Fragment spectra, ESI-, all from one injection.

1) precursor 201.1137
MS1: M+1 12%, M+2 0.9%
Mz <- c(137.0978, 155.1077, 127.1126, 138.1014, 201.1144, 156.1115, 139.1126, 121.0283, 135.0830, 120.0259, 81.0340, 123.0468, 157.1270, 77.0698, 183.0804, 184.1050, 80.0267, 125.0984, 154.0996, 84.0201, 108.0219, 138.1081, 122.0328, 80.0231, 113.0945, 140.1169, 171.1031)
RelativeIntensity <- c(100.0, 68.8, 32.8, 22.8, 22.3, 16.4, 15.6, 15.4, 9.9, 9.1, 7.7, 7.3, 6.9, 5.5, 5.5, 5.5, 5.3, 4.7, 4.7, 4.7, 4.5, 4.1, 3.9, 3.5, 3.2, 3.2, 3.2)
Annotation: Composition C10H17O4-; not identified further. Eluted at 5.7 min. Collision energy 15.
Fragment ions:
81.0340: C5H5O-
121.0283: C7H5O2-
125.0984: C8H13O-
127.1126: C8H15O-
135.0830: C9H11O-
137.0978: C9H13O-
139.1126: C9H15O-
155.1077: C9H15O2-
201.1144: C10H17O4- (precursor)

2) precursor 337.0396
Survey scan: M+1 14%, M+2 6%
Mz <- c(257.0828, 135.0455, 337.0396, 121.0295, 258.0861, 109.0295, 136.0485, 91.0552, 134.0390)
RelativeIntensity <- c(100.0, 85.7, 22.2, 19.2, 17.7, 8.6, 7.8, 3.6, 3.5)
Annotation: Ion C15H13O7S-, likely [M-H]- of C15H14O7S; structure open. Eluted at 5.0 min. Collision energy 15.
Fragment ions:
109.0295: C6H5O2-
121.0295: C7H5O2-
135.0455: C8H7O2-
257.0828: C15H13O4-
337.0396: C15H13O7S- (precursor)

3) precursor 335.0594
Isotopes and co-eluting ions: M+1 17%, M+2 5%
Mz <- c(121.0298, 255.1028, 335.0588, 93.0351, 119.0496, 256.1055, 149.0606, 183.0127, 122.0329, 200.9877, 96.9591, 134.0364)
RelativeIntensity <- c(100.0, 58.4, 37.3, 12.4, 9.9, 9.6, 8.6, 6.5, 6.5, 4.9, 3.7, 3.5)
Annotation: Ion C16H15O6S-, likely [M-H]- of C16H16O6S; structure open. Eluted at 7.5 min. Collision energy 15.
Candidates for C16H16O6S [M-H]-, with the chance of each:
COc1ccc(C2COc3cc(OS(=O)(=O)O)ccc3C2)cc1 (in silico), p=8%
COc1ccc(C2CCc3ccc(OS(=O)(=O)O)cc3O2)cc1 (in silico), p=6%
not listed, p=86%
Fragment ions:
93.0351: C6H5O-
119.0496: C8H7O-
121.0298: C7H5O2-
149.0606: C9H9O2-
183.0127: C8H7O3S-
200.9877: C7H5O5S-
255.1028: C16H15O3-
335.0588: C16H15O6S- (precursor)

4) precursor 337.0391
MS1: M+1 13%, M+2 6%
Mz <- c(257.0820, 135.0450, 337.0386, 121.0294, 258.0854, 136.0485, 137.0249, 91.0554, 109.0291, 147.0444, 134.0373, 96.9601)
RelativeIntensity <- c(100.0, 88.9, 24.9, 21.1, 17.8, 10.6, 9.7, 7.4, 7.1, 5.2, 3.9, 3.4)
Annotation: Ion C15H13O7S-, likely [M-H]- of C15H14O7S; structure open. Eluted at 4.6 min. Collision energy 15.
Fragment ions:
91.0554: C7H7-
109.0291: C6H5O2-
121.0294: C7H5O2-
135.0450: C8H7O2-
137.0249: C7H5O3-
147.0444: C9H7O2-
257.0820: C15H13O4-
337.0386: C15H13O7S- (precursor)

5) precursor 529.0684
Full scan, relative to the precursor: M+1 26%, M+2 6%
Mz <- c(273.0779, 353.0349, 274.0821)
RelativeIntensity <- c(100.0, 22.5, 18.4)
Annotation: Ion C21H21O14S-, likely [M-H]- of C21H22O14S; structure open. Eluted at 5.9 min. Collision energy 15.
Fragment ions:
353.0349: C15H13O8S-

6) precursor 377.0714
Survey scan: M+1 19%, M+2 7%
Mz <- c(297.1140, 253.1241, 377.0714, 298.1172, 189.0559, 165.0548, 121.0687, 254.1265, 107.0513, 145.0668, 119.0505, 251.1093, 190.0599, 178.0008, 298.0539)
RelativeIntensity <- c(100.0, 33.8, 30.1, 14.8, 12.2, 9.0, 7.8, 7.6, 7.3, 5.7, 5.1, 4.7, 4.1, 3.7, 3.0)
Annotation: Ion C18H17O7S-, likely [M-H]- of C18H18O7S; structure open. Eluted at 6.0 min. Collision energy 15.
Candidates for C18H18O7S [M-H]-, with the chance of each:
Enterolactone 3''-sulfate, O=C1OCC(Cc2cccc(OS(=O)(=O)O)c2)C1Cc1cccc(O)c1, p=39%
Enterolactone 3'-sulfate, O=C1OCC(Cc2cccc(O)c2)C1Cc1cccc(OS(=O)(=O)O)c1, p=33%
not listed, p=28%
Fragment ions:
107.0513: C7H7O-
119.0505: C8H7O-
145.0668: C10H9O-
165.0548: C9H9O3-
189.0559: C11H9O3-
251.1093: C17H15O2-
253.1241: C17H17O2-
297.1140: C18H17O4-
377.0714: C18H17O7S- (precursor)

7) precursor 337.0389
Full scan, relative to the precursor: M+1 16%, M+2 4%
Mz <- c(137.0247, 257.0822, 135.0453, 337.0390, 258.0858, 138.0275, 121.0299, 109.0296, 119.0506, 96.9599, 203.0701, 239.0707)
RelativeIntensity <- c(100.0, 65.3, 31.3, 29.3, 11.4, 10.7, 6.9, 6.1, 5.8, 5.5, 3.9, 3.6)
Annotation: Ion C15H13O7S-, likely [M-H]- of C15H14O7S; structure open. Eluted at 4.3 min. Collision energy 15.
Fragment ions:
96.9599: HO4S-
109.0296: C6H5O2-
119.0506: C8H7O-
121.0299: C7H5O2-
135.0453: C8H7O2-
137.0247: C7H5O3-
257.0822: C15H13O4-
337.0390: C15H13O7S- (precursor)

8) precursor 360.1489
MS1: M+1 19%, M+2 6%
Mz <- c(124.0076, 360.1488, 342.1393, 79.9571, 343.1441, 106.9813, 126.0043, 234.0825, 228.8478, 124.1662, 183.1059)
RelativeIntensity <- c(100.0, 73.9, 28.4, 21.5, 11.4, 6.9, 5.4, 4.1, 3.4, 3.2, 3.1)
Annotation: Ion C16H26NO6S-, likely [M-H]- of C16H27NO6S; structure open. Eluted at 6.0 min. Collision energy 15.
Candidates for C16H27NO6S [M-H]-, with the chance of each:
CCCCCC1(O)C(C)=C(C)C(=O)C1CC(=O)NCCS(=O)(=O)O (in silico), p=10%
not listed, p=90%
Fragment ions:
106.9813: C2H3O3S-
124.0076: C2H6NO3S-
126.0043: CH4NO6-
234.0825: C9H16NO4S-
342.1393: C16H24NO5S-
360.1488: C16H26NO6S- (precursor)

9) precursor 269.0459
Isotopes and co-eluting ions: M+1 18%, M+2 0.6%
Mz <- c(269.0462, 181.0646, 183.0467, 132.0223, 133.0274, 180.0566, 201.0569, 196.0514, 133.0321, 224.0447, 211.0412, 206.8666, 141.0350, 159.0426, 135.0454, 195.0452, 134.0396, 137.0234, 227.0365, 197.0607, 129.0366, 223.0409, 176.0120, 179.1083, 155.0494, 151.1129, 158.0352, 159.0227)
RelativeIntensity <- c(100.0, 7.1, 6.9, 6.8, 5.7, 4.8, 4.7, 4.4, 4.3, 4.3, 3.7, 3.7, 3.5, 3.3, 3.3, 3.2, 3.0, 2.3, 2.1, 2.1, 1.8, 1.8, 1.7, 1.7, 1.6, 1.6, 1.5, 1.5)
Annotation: Composition C15H9O5-; not identified further. Eluted at 4.7 min. Collision energy 15.
Fragment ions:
137.0234: C7H5O3-
155.0494: C11H7O-
181.0646: C13H9O-
183.0467: C12H7O2-
195.0452: C13H7O2-
197.0607: C13H9O2-
211.0412: C13H7O3-
227.0365: C13H7O4-
269.0462: C15H9O5- (precursor)

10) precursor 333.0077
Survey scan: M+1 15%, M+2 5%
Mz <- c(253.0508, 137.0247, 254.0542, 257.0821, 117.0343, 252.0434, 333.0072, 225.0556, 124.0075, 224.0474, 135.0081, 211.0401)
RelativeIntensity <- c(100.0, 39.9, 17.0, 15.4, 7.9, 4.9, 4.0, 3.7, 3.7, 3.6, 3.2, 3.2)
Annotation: Ion C15H9O7S-, likely [M-H]- of C15H10O7S; structure open. Eluted at 3.8 min. Collision energy 15.
Fragment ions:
117.0343: C8H5O-
137.0247: C7H5O3-
253.0508: C15H9O4-
333.0072: C15H9O7S- (precursor)

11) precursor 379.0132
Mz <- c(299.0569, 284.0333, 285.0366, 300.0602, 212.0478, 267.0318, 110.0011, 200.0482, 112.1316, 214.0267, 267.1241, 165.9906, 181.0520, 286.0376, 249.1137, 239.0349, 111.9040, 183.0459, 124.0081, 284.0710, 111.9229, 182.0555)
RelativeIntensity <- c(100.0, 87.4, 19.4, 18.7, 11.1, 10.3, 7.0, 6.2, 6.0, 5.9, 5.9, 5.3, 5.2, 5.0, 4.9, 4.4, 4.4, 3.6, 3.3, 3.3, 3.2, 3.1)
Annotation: Ion C16H11O9S-, likely [M-H]- of C16H12O9S; structure open. Class: Flavonoids. Eluted at 6.6 min. Collision energy 15.
Candidates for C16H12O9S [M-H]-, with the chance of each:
COc1cc(O)c2c(=O)cc(-c3ccccc3O)oc2c1OS(=O)(=O)O (in silico), p=12%
COc1cc(O)c2c(=O)cc(-c3ccccc3OS(=O)(=O)O)oc2c1O (in silico), p=3%
not listed, p=85%
Fragment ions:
299.0569: C16H11O6-

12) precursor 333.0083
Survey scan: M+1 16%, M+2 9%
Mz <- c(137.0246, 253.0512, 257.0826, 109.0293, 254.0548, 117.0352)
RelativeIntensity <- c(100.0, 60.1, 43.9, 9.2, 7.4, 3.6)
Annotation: Ion C15H9O7S-, likely [M-H]- of C15H10O7S; structure open. Eluted at 4.0 min. Collision energy 15.
Fragment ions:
137.0246: C7H5O3-
253.0512: C15H9O4-

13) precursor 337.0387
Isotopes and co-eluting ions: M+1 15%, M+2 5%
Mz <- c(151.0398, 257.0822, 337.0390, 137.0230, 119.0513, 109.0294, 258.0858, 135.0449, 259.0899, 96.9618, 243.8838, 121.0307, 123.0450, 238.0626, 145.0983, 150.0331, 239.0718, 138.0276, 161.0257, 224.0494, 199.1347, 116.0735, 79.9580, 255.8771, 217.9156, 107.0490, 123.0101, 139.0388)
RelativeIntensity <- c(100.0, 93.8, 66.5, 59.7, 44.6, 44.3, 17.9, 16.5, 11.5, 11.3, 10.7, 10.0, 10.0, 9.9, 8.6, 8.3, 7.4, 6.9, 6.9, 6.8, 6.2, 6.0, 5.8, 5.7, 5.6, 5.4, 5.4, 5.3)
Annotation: Ion C15H13O7S-, likely [M-H]- of C15H14O7S; structure open. Eluted at 5.7 min. Collision energy 15.
Fragment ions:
107.0490: C7H7O-
109.0294: C6H5O2-
119.0513: C8H7O-
121.0307: C7H5O2-
123.0450: C7H7O2-
135.0449: C8H7O2-
137.0230: C7H5O3-
139.0388: C7H7O3-
151.0398: C8H7O3-
161.0257: C9H5O3-
239.0718: C15H11O3-
257.0822: C15H13O4-
337.0390: C15H13O7S- (precursor)

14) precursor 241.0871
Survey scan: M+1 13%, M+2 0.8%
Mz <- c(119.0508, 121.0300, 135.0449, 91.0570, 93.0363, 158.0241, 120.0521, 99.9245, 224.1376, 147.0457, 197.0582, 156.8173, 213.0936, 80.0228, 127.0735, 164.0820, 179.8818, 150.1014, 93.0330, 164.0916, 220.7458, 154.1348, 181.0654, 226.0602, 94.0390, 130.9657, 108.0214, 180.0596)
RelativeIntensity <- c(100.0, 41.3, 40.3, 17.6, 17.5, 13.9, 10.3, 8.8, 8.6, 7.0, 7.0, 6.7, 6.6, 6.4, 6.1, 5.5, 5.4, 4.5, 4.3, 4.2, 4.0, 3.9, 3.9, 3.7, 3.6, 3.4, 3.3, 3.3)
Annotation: Composition C15H13O3-; not identified further. Eluted at 4.8 min. Collision energy 15.
Fragment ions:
119.0508: C8H7O-
121.0300: C7H5O2-
135.0449: C8H7O2-
147.0457: C9H7O2-
213.0936: C14H13O2-

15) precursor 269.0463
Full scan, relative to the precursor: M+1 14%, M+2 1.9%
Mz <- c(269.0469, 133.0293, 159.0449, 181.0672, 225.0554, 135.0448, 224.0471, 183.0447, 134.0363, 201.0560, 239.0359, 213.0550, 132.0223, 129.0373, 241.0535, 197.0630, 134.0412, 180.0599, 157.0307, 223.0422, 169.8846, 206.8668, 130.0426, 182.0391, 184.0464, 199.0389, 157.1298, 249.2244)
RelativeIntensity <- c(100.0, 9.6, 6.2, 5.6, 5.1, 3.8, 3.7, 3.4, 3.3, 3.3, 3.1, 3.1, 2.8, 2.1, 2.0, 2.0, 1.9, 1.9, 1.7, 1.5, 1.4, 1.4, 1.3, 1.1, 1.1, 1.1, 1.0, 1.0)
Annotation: Tentative: Genistein (C15H10O5, [M-H]-), O=c1c(-c2ccc(O)cc2)coc2cc(O)cc(O)c12, or a close isomer. (Phenylpropanoids and polyketides > Isoflavonoids). Eluted at 4.9 min. Collision energy 15.
Fragment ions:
133.0293: C8H5O2-
181.0672: C13H9O-
183.0447: C12H7O2-
199.0389: C12H7O3-
213.0550: C13H9O3-
225.0554: C14H9O3-
269.0469: C15H9O5- (precursor)

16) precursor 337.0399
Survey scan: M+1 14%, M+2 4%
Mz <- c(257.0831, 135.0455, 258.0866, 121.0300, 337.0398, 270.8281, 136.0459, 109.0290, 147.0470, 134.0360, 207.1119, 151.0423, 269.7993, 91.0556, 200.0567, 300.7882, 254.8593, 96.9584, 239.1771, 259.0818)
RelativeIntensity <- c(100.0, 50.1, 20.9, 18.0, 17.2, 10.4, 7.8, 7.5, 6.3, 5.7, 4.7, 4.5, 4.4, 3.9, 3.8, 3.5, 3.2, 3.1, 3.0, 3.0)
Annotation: Ion C15H13O7S-, likely [M-H]- of C15H14O7S; structure open. Eluted at 5.2 min. Collision energy 15.
Fragment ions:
109.0290: C6H5O2-
121.0300: C7H5O2-
135.0455: C8H7O2-
257.0831: C15H13O4-
337.0398: C15H13O7S- (precursor)

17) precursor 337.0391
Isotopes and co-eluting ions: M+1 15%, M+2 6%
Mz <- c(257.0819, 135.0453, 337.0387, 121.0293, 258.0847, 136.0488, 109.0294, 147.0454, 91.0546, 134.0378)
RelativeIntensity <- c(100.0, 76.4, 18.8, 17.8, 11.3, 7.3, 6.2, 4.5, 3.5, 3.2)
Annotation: Ion C15H13O7S-, likely [M-H]- of C15H14O7S; structure open. Eluted at 4.7 min. Collision energy 15.
Fragment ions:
109.0294: C6H5O2-
121.0293: C7H5O2-
135.0453: C8H7O2-
147.0454: C9H7O2-
257.0819: C15H13O4-
337.0387: C15H13O7S- (precursor)

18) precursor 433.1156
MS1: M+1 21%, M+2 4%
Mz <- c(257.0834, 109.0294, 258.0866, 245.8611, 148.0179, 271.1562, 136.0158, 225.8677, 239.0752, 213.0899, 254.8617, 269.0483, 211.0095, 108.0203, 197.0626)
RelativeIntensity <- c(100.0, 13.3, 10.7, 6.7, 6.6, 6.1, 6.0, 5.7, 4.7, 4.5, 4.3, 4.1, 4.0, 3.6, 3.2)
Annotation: Ion C21H21O10-, likely [M-H]- of C21H22O10; structure open. Eluted at 5.2 min. Collision energy 15.
Fragment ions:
109.0294: C6H5O2-
257.0834: C15H13O4-

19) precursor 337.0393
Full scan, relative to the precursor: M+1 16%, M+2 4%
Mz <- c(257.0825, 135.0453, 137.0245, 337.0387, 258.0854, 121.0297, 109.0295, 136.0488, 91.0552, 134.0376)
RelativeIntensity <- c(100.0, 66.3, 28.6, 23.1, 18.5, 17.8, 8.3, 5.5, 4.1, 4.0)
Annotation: Ion C15H13O7S-, likely [M-H]- of C15H14O7S; structure open. Eluted at 4.5 min. Collision energy 15.
Fragment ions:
91.0552: C7H7-
109.0295: C6H5O2-
121.0297: C7H5O2-
135.0453: C8H7O2-
137.0245: C7H5O3-
257.0825: C15H13O4-
337.0387: C15H13O7S- (precursor)

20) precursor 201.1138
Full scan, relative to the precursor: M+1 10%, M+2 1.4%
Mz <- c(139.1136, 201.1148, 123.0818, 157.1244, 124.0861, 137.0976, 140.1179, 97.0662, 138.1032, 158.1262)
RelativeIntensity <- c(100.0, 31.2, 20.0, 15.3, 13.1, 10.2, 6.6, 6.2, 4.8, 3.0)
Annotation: Composition C10H17O4-; not identified further. Class: Fatty Acyls. Eluted at 5.4 min. Collision energy 15.
Fragment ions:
97.0662: C6H9O-
123.0818: C8H11O-
137.0976: C9H13O-
139.1136: C9H15O-
157.1244: C9H17O2-
201.1148: C10H17O4- (precursor)

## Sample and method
Mass spectrometer: Waters SYNAPT G2-S
